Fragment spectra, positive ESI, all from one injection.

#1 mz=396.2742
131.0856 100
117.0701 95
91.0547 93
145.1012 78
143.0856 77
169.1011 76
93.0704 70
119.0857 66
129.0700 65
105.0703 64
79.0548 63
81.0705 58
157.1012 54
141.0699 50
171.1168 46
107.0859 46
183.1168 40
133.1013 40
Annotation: Ion formula C22H38NO5+; adduct and structure open. Estimated probability 1.00. It comes off at 8.3 min.
Assigned peaks: 79.0548: C6H7+ | 81.0705: C6H9+ | 91.0547: C7H7+ | 93.0704: C7H9+ | 105.0703: C8H9+ | 107.0859: C8H11+ | 117.0701: C9H9+ | 119.0857: C9H11+ | 129.0700: C10H9+ | 131.0856: C10H11+ | 133.1013: C10H13+ | 141.0699: C11H9+ | 143.0856: C11H11+ | 145.1012: C11H13+ | 157.1012: C12H13+ | 169.1011: C13H13+ | 171.1168: C13H15+ | 183.1168: C14H15+

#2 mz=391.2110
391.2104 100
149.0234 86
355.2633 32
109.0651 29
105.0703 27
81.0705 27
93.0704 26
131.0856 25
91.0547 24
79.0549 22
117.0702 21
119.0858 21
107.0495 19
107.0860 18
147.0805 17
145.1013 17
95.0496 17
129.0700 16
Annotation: Ion formula C22H31O6+; adduct and structure open. This ion alone may not settle the call. Estimated probability 0.90. It comes off at 8.7 min.
Assigned peaks: 79.0549: C6H7+ | 81.0705: C6H9+ | 91.0547: C7H7+ | 93.0704: C7H9+ | 95.0496: C6H7O+ | 105.0703: C8H9+ | 107.0495: C7H7O+ | 107.0860: C8H11+ | 109.0651: C7H9O+ | 117.0702: C9H9+ | 119.0858: C9H11+ | 129.0700: C10H9+ | 131.0856: C10H11+ | 145.1013: C11H13+ | 147.0805: C10H11O+ | 149.0234: C8H5O3+ | 391.2104: C22H31O6+ precursor

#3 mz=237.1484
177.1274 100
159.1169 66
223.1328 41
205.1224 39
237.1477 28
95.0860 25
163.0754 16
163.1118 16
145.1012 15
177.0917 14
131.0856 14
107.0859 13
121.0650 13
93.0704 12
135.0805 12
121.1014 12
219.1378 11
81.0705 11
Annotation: C14H21O3+; most likely C14H20O3 as [M+H]+. No structure assigned. Estimated probability 0.88. It comes off at 8.7 min.
Assigned peaks: 81.0705: C6H9+ | 93.0704: C7H9+ | 95.0860: C7H11+ | 107.0859: C8H11+ | 121.0650: C8H9O+ | 121.1014: C9H13+ | 131.0856: C10H11+ | 135.0805: C9H11O+ | 145.1012: C11H13+ (loss of C3H8O3) | 159.1169: C12H15+ (loss of C2H6O3) | 163.0754: C10H11O2+ (loss of C4H10O) | 163.1118: C11H15O+ (loss of C3H6O2) | 177.0917: C11H13O2+ (loss of C3H8O) | 177.1274: C12H17O+ (loss of C2H4O2) | 205.1224: C13H17O2+ (loss of CH4O) | 219.1378: C14H19O2+ (loss of H2O) | 223.1328: C13H19O3+ (loss of CH2) | 237.1477: C14H21O3+ precursor

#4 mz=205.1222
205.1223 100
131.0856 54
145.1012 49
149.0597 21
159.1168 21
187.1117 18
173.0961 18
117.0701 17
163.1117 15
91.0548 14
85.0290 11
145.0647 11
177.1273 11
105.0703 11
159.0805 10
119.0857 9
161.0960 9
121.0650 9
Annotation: Ion formula C13H17O2+; adduct and structure open. Estimated probability 1.00. It comes off at 8.5 min.
Assigned peaks: 85.0290: C4H5O2+ | 91.0548: C7H7+ | 105.0703: C8H9+ | 117.0701: C9H9+ (loss of C4H8O2) | 119.0857: C9H11+ (loss of C4H6O2) | 121.0650: C8H9O+ (loss of C5H8O) | 131.0856: C10H11+ (loss of C3H6O2) | 145.0647: C10H9O+ (loss of C3H8O) | 145.1012: C11H13+ (loss of C2H4O2) | 149.0597: C9H9O2+ (loss of C4H8) | 159.0805: C11H11O+ (loss of C2H6O) | 159.1168: C12H15+ (loss of CH2O2) | 161.0960: C11H13O+ (loss of C2H4O) | 163.1117: C11H15O+ (loss of C2H2O) | 173.0961: C12H13O+ (loss of CH4O) | 177.1273: C12H17O+ (loss of CO) | 187.1117: C13H15O+ (loss of H2O) | 205.1223: C13H17O2+ precursor

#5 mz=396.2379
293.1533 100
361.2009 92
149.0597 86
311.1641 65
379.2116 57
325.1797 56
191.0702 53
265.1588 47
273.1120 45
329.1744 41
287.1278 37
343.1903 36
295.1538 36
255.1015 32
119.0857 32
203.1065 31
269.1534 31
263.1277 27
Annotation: C21H34NO6+; most likely C21H30O6 as [M+NH4]+. No structure assigned. Estimated probability 0.99. It comes off at 8.6 min.
Assigned peaks: 119.0857: C9H11+ | 149.0597: C9H9O2+ | 191.0702: C11H11O3+ | 203.1065: C13H15O2+ | 263.1277: C15H19O4+ | 265.1588: C19H21O+ | 269.1534: C18H21O2+ | 293.1533: C20H21O2+ | 295.1538: C16H23O5+ | 311.1641: C20H23O3+ (loss of CH11NO3) | 325.1797: C21H25O3+ (loss of H9NO3) | 329.1744: C20H25O4+ (loss of CH9NO2) | 343.1903: C21H27O4+ (loss of 2 H2O + NH3) | 361.2009: C21H29O5+ (loss of H2O + NH3) | 379.2116: C21H31O6+ (loss of NH3)

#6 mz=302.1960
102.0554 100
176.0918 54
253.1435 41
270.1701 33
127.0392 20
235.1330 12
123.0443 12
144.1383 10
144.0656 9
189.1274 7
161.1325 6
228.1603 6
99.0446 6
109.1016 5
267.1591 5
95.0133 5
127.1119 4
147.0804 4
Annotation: C15H28NO5+; most likely C15H27NO5 as [M+H]+. No structure assigned. Estimated probability 0.93. It comes off at 8.7 min.
Assigned peaks: 95.0133: C5H3O2+ | 99.0446: C5H7O2+ | 102.0554: C4H8NO2+ | 109.1016: C8H13+ | 123.0443: C7H7O2+ | 127.0392: C6H7O3+ | 127.1119: C8H15O+ | 144.0656: C6H10NO3+ | 144.1383: C8H18NO+ | 147.0804: C10H11O+ | 161.1325: C12H17+ | 176.0918: C7H14NO4+ | 189.1274: C13H17O+ | 228.1603: C12H22NO3+ (loss of C3H6O2) | 235.1330: C14H19O3+ (loss of CH9NO2) | 253.1435: C14H21O4+ (loss of CH7NO) | 267.1591: C15H23O4+ (loss of H2O + NH3) | 270.1701: C14H24NO4+ (loss of CH4O)

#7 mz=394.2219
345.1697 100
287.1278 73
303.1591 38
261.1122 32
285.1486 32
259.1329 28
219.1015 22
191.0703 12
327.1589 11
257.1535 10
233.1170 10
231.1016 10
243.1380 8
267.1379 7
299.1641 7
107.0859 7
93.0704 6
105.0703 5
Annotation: C21H32NO6+; most likely C21H28O6 as [M+NH4]+. No structure assigned. Estimated probability 0.97. It comes off at 8.6 min.
Assigned peaks: 93.0704: C7H9+ | 105.0703: C8H9+ | 107.0859: C8H11+ | 191.0703: C11H11O3+ | 219.1015: C13H15O3+ | 231.1016: C14H15O3+ | 233.1170: C14H17O3+ | 243.1380: C16H19O2+ | 257.1535: C17H21O2+ | 259.1329: C16H19O3+ | 261.1122: C15H17O4+ | 267.1379: C18H19O2+ | 285.1486: C18H21O3+ | 299.1641: C19H23O3+ (loss of C2H9NO3) | 303.1591: C18H23O4+ (loss of C3H9NO2) | 327.1589: C20H23O4+ (loss of CH9NO2) | 345.1697: C20H25O5+ (loss of CH7NO)

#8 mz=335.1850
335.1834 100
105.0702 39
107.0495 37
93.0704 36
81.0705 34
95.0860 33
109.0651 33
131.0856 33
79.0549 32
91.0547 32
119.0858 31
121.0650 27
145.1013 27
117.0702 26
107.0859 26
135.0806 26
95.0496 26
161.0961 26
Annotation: Not annotated. It comes off at 9.0 min.

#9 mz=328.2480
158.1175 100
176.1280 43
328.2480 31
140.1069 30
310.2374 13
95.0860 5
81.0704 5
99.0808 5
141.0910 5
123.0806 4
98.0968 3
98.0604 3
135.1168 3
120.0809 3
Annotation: [M+H]+ of C18H33NO4; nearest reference CC(C)CC1NC(=O)CCCCCCCC(C)OC(=O)CC1O, or a close isomer. It comes off at 8.8 min.
Assigned peaks: 123.0806: C8H11O+ | 135.1168: C10H15+ | 140.1069: C8H14NO+ | 158.1175: C8H16NO2+ | 176.1280: C8H18NO3+ | 310.2374: C18H32NO3+ (loss of H2O) | 328.2480: C18H34NO4+ precursor

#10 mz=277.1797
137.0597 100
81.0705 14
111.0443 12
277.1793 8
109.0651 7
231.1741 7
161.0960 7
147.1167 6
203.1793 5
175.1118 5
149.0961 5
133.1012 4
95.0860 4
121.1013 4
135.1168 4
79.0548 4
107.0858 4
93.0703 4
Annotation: Ion formula C17H25O3+; adduct and structure open. Estimated probability 1.00. It comes off at 8.7 min.
Assigned peaks: 79.0548: C6H7+ | 81.0705: C6H9+ | 95.0860: C7H11+ | 107.0858: C8H11+ | 109.0651: C7H9O+ | 111.0443: C6H7O2+ | 121.1013: C9H13+ | 133.1012: C10H13+ | 135.1168: C10H15+ | 137.0597: C8H9O2+ | 147.1167: C11H15+ | 149.0961: C10H13O+ | 161.0960: C11H13O+ | 175.1118: C12H15O+ | 203.1793: C15H23+ (loss of C2H2O3) | 231.1741: C16H23O+ (loss of CH2O2) | 277.1793: C17H25O3+ precursor

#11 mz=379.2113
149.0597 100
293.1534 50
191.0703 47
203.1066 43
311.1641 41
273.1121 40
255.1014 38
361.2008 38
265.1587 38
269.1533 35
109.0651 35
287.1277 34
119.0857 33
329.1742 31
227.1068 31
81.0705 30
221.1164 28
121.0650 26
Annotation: Ion formula C21H31O6+; adduct and structure open. Estimated probability 1.00. It comes off at 8.6 min.
Assigned peaks: 81.0705: C6H9+ | 109.0651: C7H9O+ | 119.0857: C9H11+ | 121.0650: C8H9O+ | 149.0597: C9H9O2+ | 191.0703: C11H11O3+ | 203.1066: C13H15O2+ | 265.1587: C19H21O+ | 269.1533: C18H21O2+ | 293.1534: C20H21O2+ (loss of CH10O4) | 311.1641: C20H23O3+ (loss of CH8O3) | 329.1742: C20H25O4+ (loss of CH6O2) | 361.2008: C21H29O5+ (loss of H2O)

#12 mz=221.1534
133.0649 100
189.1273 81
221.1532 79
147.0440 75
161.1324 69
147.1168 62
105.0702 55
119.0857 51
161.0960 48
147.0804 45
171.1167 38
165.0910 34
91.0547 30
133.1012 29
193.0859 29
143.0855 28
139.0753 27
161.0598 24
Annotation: Ion formula C14H21O2+; adduct and structure open. Estimated probability 1.00. It comes off at 9.1 min.
Assigned peaks: 91.0547: C7H7+ | 105.0702: C8H9+ | 119.0857: C9H11+ | 133.0649: C9H9O+ (loss of C5H12O) | 133.1012: C10H13+ (loss of C4H8O2) | 139.0753: C8H11O2+ (loss of C6H10) | 143.0855: C11H11+ (loss of C3H10O2) | 147.0804: C10H11O+ (loss of C4H10O) | 147.1168: C11H15+ (loss of C3H6O2) | 161.0960: C11H13O+ (loss of C3H8O) | 161.1324: C12H17+ (loss of C2H4O2) | 165.0910: C10H13O2+ (loss of C4H8) | 171.1167: C13H15+ (loss of CH6O2) | 189.1273: C13H17O+ (loss of CH4O) | 221.1532: C14H21O2+ precursor

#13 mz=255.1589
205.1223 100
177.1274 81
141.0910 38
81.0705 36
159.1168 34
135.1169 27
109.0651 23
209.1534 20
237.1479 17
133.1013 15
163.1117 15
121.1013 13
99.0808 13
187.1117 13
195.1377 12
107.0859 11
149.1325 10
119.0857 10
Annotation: C14H23O4+; most likely C14H22O4 as [M+H]+. No structure assigned. Estimated probability 0.87. It comes off at 8.5 min.
Assigned peaks: 81.0705: C6H9+ | 99.0808: C6H11O+ | 107.0859: C8H11+ | 109.0651: C7H9O+ | 119.0857: C9H11+ | 121.1013: C9H13+ | 133.1013: C10H13+ | 135.1169: C10H15+ | 141.0910: C8H13O2+ | 149.1325: C11H17+ | 159.1168: C12H15+ (loss of C2H8O4) | 163.1117: C11H15O+ (loss of C3H8O3) | 177.1274: C12H17O+ (loss of C2H6O3) | 187.1117: C13H15O+ (loss of CH8O3) | 195.1377: C12H19O2+ (loss of C2H4O2) | 205.1223: C13H17O2+ (loss of CH6O2) | 209.1534: C13H21O2+ (loss of CH2O2) | 237.1479: C14H21O3+ (loss of H2O)

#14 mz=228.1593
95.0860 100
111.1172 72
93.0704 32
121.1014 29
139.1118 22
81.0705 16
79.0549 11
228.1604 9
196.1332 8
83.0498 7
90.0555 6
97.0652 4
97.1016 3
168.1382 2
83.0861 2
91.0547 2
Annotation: Ion formula C12H22NO3+; adduct and structure open. Class: Carboxylic acids and derivatives. Possibly formed in the source. Estimated probability 1.00. It comes off at 8.5 min.
Assigned peaks: 79.0549: C6H7+ | 81.0705: C6H9+ | 83.0498: C5H7O+ | 90.0555: C3H8NO2+ | 93.0704: C7H9+ | 95.0860: C7H11+ | 97.0652: C6H9O+ | 111.1172: C8H15+ | 121.1014: C9H13+ | 139.1118: C9H15O+ (loss of C3H7NO2) | 196.1332: C11H18NO2+ (loss of CH4O) | 228.1604: C12H22NO3+ precursor

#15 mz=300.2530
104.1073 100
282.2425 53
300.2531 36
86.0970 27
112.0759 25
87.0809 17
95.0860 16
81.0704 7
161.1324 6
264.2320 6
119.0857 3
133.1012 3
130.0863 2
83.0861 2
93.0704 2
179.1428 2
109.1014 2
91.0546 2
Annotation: C17H34NO3+; most likely C17H33NO3 as [M+H]+. No structure assigned. Estimated probability 0.93. It comes off at 8.3 min.
Assigned peaks: 81.0704: C6H9+ | 86.0970: C5H12N+ | 87.0809: C5H11O+ | 95.0860: C7H11+ | 104.1073: C5H14NO+ | 112.0759: C6H10NO+ | 161.1324: C12H17+ | 264.2320: C17H30NO+ (loss of 2 H2O) | 282.2425: C17H32NO2+ (loss of H2O) | 300.2531: C17H34NO3+ precursor

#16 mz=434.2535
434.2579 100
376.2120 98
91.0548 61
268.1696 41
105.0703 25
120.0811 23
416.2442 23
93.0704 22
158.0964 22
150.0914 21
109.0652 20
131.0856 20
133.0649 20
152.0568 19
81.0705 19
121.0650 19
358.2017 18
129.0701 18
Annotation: No annotation. It comes off at 8.3 min.

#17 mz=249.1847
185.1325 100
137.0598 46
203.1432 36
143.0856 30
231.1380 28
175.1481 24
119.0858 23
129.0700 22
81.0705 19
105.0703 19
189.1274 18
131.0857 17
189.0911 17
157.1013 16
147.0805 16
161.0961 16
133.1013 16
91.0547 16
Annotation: Ion formula C16H25O2+; adduct and structure open. Estimated probability 1.00. It comes off at 8.8 min.
Assigned peaks: 81.0705: C6H9+ | 91.0547: C7H7+ | 105.0703: C8H9+ | 119.0858: C9H11+ | 129.0700: C10H9+ | 131.0857: C10H11+ | 133.1013: C10H13+ | 137.0598: C8H9O2+ | 147.0805: C10H11O+ | 161.0961: C11H13O+ (loss of C5H12O) | 175.1481: C13H19+ (loss of C3H6O2) | 185.1325: C14H17+ (loss of C2H8O2) | 189.1274: C13H17O+ (loss of C3H8O) | 203.1432: C14H19O+ (loss of C2H6O)

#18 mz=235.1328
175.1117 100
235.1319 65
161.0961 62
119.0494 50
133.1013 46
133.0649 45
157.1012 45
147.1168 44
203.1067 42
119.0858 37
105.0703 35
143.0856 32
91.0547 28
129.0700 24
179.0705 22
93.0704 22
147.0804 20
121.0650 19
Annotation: Ion formula C14H19O3+; adduct and structure open. Estimated probability 1.00. It comes off at 8.8 min.
Assigned peaks: 91.0547: C7H7+ | 93.0704: C7H9+ | 105.0703: C8H9+ | 119.0494: C8H7O+ | 119.0858: C9H11+ | 121.0650: C8H9O+ | 129.0700: C10H9+ | 133.0649: C9H9O+ | 133.1013: C10H13+ | 143.0856: C11H11+ (loss of C3H8O3) | 147.0804: C10H11O+ (loss of C4H8O2) | 147.1168: C11H15+ (loss of C3H4O3) | 157.1012: C12H13+ (loss of C2H6O3) | 161.0961: C11H13O+ (loss of C3H6O2) | 175.1117: C12H15O+ (loss of C2H4O2) | 179.0705: C10H11O3+ (loss of C4H8) | 203.1067: C13H15O2+ (loss of CH4O) | 235.1319: C14H19O3+ precursor

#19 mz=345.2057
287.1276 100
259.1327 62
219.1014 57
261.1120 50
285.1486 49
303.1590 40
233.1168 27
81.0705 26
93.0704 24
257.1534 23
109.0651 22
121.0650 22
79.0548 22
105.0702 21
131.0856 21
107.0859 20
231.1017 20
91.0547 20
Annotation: Ion formula C21H29O4+; adduct and structure open. Estimated probability 1.00. It comes off at 8.4 min.
Assigned peaks: 79.0548: C6H7+ | 81.0705: C6H9+ | 91.0547: C7H7+ | 93.0704: C7H9+ | 105.0702: C8H9+ | 107.0859: C8H11+ | 109.0651: C7H9O+ | 121.0650: C8H9O+ | 131.0856: C10H11+ | 219.1014: C13H15O3+ | 231.1017: C14H15O3+ | 233.1168: C14H17O3+ | 257.1534: C17H21O2+ (loss of C4H8O2) | 259.1327: C16H19O3+ (loss of C5H10O) | 261.1120: C15H17O4+ (loss of C6H12) | 285.1486: C18H21O3+ (loss of C3H8O) | 287.1276: C17H19O4+ (loss of C4H10) | 303.1590: C18H23O4+ (loss of C3H6)

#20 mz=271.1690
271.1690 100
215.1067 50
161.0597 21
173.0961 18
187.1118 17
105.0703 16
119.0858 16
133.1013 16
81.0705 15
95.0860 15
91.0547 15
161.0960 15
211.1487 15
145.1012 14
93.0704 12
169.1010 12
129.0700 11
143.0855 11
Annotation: Ion formula C18H23O2+; adduct and structure open. Estimated probability 1.00. It comes off at 8.7 min.
Assigned peaks: 81.0705: C6H9+ | 91.0547: C7H7+ | 93.0704: C7H9+ | 95.0860: C7H11+ | 105.0703: C8H9+ | 119.0858: C9H11+ | 129.0700: C10H9+ | 133.1013: C10H13+ | 143.0855: C11H11+ | 145.1012: C11H13+ | 161.0597: C10H9O2+ | 161.0960: C11H13O+ | 169.1010: C13H13+ | 173.0961: C12H13O+ (loss of C6H10O) | 187.1118: C13H15O+ (loss of C5H8O) | 211.1487: C16H19+ (loss of C2H4O2) | 215.1067: C14H15O2+ (loss of C4H8) | 271.1690: C18H23O2+ precursor

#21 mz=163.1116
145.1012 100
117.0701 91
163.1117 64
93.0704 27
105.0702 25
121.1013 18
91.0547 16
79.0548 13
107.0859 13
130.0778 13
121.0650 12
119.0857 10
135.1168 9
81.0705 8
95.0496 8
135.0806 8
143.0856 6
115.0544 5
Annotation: Ion formula C11H15O+; adduct and structure open. Estimated probability 1.00. It comes off at 8.5 min.
Assigned peaks: 79.0548: C6H7+ (loss of C5H8O) | 81.0705: C6H9+ (loss of C5H6O) | 91.0547: C7H7+ (loss of C4H8O) | 93.0704: C7H9+ (loss of C4H6O) | 95.0496: C6H7O+ (loss of C5H8) | 105.0702: C8H9+ (loss of C3H6O) | 107.0859: C8H11+ (loss of C3H4O) | 115.0544: C9H7+ (loss of C2H8O) | 117.0701: C9H9+ (loss of C2H6O) | 119.0857: C9H11+ (loss of C2H4O) | 121.0650: C8H9O+ (loss of C3H6) | 121.1013: C9H13+ (loss of C2H2O) | 130.0778: C10H10+• | 135.0806: C9H11O+ (loss of C2H4) | 135.1168: C10H15+ (loss of CO) | 145.1012: C11H13+ (loss of H2O) | 163.1117: C11H15O+ precursor

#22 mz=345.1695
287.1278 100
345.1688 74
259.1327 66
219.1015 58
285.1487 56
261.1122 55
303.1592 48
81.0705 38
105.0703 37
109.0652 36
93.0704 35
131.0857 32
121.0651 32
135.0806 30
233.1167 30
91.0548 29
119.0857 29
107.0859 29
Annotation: Ion formula C20H25O5+; adduct and structure open. Estimated probability 1.00. It comes off at 8.4 min.
Assigned peaks: 81.0705: C6H9+ | 91.0548: C7H7+ | 93.0704: C7H9+ | 105.0703: C8H9+ | 107.0859: C8H11+ | 109.0652: C7H9O+ | 119.0857: C9H11+ | 121.0651: C8H9O+ | 131.0857: C10H11+ | 135.0806: C9H11O+ | 219.1015: C13H15O3+ | 233.1167: C14H17O3+ | 259.1327: C16H19O3+ (loss of C4H6O2) | 261.1122: C15H17O4+ (loss of C5H8O) | 285.1487: C18H21O3+ (loss of C2H4O2) | 287.1278: C17H19O4+ (loss of C3H6O) | 303.1592: C18H23O4+ (loss of C2H2O) | 345.1688: C20H25O5+ precursor

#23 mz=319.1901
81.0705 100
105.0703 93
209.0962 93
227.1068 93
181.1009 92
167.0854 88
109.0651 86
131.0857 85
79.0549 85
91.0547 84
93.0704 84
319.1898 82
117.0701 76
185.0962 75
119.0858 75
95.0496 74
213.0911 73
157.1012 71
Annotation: Ion formula C19H27O4+; adduct and structure open. Estimated probability 1.00. It comes off at 8.6 min.
Assigned peaks: 79.0549: C6H7+ | 81.0705: C6H9+ | 91.0547: C7H7+ | 93.0704: C7H9+ | 95.0496: C6H7O+ | 105.0703: C8H9+ | 109.0651: C7H9O+ | 117.0701: C9H9+ | 119.0858: C9H11+ | 131.0857: C10H11+ | 157.1012: C12H13+ | 167.0854: C13H11+ | 185.0962: C13H13O+ | 319.1898: C19H27O4+ precursor

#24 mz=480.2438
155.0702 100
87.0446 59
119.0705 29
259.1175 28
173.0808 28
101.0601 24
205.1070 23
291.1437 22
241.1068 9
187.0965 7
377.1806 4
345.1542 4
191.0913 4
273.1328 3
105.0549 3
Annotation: C21H38NO11+; most likely C21H34O11 as [M+NH4]+. No structure assigned. Class: Carboxylic acids and derivatives. Estimated probability 0.99. It comes off at 8.4 min.
Assigned peaks: 87.0446: C4H7O2+ | 101.0601: C5H9O2+ | 119.0705: C5H11O3+ | 155.0702: C8H11O3+ | 173.0808: C8H13O4+ | 187.0965: C9H15O4+ | 205.1070: C9H17O5+ | 241.1068: C12H17O5+ | 259.1175: C12H19O6+ | 291.1437: C13H23O7+ | 345.1542: C16H25O8+ | 377.1806: C17H29O9+
Possible structures for C21H34O11 [M+NH4]+ (probability): COC(=O)CC(C)OC(=O)CC(C)OC(=O)CC(C)OC(=O)CC(C)OC(=O)CC(C)O (in silico) 0.18 | something else 0.82

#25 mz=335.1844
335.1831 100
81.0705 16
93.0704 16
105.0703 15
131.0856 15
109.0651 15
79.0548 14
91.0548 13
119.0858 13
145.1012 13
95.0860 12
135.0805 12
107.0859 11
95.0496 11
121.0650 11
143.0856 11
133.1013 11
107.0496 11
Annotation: No annotation. It comes off at 8.9 min.

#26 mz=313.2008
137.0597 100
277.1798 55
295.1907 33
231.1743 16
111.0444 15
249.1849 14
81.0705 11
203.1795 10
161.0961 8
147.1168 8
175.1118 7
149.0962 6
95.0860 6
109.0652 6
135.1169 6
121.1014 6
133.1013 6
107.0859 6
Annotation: Ion formula C17H29O5+; adduct and structure open. Estimated probability 0.99. It comes off at 8.8 min.
Assigned peaks: 81.0705: C6H9+ | 95.0860: C7H11+ | 107.0859: C8H11+ | 109.0652: C7H9O+ | 111.0444: C6H7O2+ | 121.1014: C9H13+ | 133.1013: C10H13+ | 135.1169: C10H15+ | 137.0597: C8H9O2+ | 147.1168: C11H15+ | 149.0962: C10H13O+ | 161.0961: C11H13O+ | 203.1795: C15H23+ | 231.1743: C16H23O+ (loss of CH6O4) | 249.1849: C16H25O2+ (loss of CH2O2 + H2O) | 277.1798: C17H25O3+ (loss of 2 H2O) | 295.1907: C17H27O4+ (loss of H2O)

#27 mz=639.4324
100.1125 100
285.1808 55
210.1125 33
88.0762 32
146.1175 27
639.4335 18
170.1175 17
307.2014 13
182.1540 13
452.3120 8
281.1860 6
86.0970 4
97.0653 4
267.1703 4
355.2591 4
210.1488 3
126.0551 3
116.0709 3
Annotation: C33H59N4O8+; most likely C33H58N4O8 as [M+H]+. No structure assigned. Class: Peptidomimetics. Estimated probability 0.91. It comes off at 8.4 min.
Assigned peaks: 86.0970: C5H12N+ | 88.0762: C4H10NO+ | 97.0653: C6H9O+ | 100.1125: C6H14N+ | 146.1175: C7H16NO2+ | 170.1175: C9H16NO2+ | 182.1540: C11H20NO+ | 210.1125: C11H16NO3+ | 281.1860: C15H25N2O3+ | 285.1808: C14H25N2O4+ | 307.2014: C17H27N2O3+ | 452.3120: C24H42N3O5+ | 639.4335: C33H59N4O8+ precursor

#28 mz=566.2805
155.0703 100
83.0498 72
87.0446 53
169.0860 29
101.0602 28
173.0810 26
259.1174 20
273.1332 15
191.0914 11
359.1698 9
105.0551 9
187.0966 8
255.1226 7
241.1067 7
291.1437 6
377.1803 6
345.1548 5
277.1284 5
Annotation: C25H44NO13+; most likely C25H40O13 as [M+NH4]+. No structure assigned. Class: Carboxylic acids and derivatives. Estimated probability 1.00. It comes off at 8.5 min.
Assigned peaks: 83.0498: C5H7O+ | 87.0446: C4H7O2+ | 101.0602: C5H9O2+ | 105.0551: C4H9O3+ | 155.0703: C8H11O3+ | 169.0860: C9H13O3+ | 173.0810: C8H13O4+ | 187.0966: C9H15O4+ | 191.0914: C8H15O5+ | 241.1067: C12H17O5+ | 255.1226: C13H19O5+ | 259.1174: C12H19O6+ | 273.1332: C13H21O6+ | 277.1284: C12H21O7+ | 291.1437: C13H23O7+ | 345.1548: C16H25O8+ | 359.1698: C17H27O8+ | 377.1803: C17H29O9+

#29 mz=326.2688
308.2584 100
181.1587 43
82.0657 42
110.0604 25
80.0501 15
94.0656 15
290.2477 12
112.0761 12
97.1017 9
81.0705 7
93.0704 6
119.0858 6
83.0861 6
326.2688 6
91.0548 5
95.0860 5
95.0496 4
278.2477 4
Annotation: Ion formula C19H36NO3+; adduct and structure open. Estimated probability 0.99. It comes off at 8.9 min.
Assigned peaks: 80.0501: C5H6N+ | 81.0705: C6H9+ | 82.0657: C5H8N+ | 83.0861: C6H11+ | 91.0548: C7H7+ | 93.0704: C7H9+ | 94.0656: C6H8N+ | 95.0496: C6H7O+ | 95.0860: C7H11+ | 97.1017: C7H13+ | 110.0604: C6H8NO+ | 112.0761: C6H10NO+ | 119.0858: C9H11+ | 181.1587: C12H21O+ | 278.2477: C18H32NO+ (loss of CH4O2) | 290.2477: C19H32NO+ (loss of 2 H2O) | 308.2584: C19H34NO2+ (loss of H2O) | 326.2688: C19H36NO3+ precursor

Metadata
Source given for the study: environmental samples
Instrument: Q Exactive
Method: positive mode
Extract: PPL solid-phase extraction
Material: seawater dissolved organic matter
Study: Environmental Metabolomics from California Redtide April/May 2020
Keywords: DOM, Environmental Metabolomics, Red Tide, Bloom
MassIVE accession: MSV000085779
